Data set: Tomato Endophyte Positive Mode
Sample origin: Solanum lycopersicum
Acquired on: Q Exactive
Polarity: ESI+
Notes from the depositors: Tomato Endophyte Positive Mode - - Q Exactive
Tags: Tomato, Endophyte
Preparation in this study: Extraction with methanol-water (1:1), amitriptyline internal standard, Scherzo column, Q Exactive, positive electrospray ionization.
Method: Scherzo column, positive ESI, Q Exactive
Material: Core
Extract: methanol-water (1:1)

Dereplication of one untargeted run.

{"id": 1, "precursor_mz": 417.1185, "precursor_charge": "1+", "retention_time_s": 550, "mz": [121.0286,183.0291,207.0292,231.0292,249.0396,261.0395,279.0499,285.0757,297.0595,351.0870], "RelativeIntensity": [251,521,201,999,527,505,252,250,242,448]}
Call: Ion formula C21H21O9+; adduct and structure open.
Assigned peaks: m/z 121.0286 C7H5O2+ | m/z 183.0291 C8H7O5+ | m/z 207.0292 C10H7O5+ | m/z 231.0292 C12H7O5+ | m/z 249.0396 C12H9O6+ | m/z 261.0395 C13H9O6+ | m/z 279.0499 C13H11O7+ | m/z 285.0757 C16H13O5+ | m/z 297.0595 C13H13O8+ | m/z 351.0870 C20H15O6+ loss of CH6O3

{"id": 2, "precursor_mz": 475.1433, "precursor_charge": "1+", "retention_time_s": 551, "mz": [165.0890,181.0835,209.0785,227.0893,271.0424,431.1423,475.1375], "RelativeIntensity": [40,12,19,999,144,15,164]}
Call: C18H28NaO13+; most likely C18H28O13 as [M+Na]+. No structure assigned.
Assigned peaks: m/z 227.0893 C9H16NaO5+ | m/z 271.0424 C9H12NaO8+ | m/z 475.1375 C18H28NaO13+ (precursor)

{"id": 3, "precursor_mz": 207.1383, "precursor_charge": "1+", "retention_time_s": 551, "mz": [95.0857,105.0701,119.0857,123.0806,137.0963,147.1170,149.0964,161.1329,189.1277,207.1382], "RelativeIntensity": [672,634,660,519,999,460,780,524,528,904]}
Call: Ion formula C13H19O2+; adduct and structure open.
Candidates for C13H18O2 [M+H]+, with the chance of each: 0.11 4-Oxo-b-ionone, CC(=O)C=CC1=C(C)C(=O)CCC1(C)C | 0.03 3,5,5-trimethyl-4-(3-oxobutylidene)cyclohex-2-en-1-one, CC(=O)CC=C1C(C)=CC(=O)CC1(C)C | 0.86 not listed
Assigned peaks: m/z 95.0857 C7H11+ | m/z 105.0701 C8H9+ | m/z 119.0857 C9H11+ loss of C4H8O2 | m/z 123.0806 C8H11O+ loss of C5H8O | m/z 137.0963 C9H13O+ loss of C4H6O | m/z 147.1170 C11H15+ loss of C2H4O2 | m/z 149.0964 C10H13O+ loss of C3H6O | m/z 161.1329 C12H17+ loss of CH2O2 | m/z 189.1277 C13H17O+ loss of H2O | m/z 207.1382 C13H19O2+ (precursor)
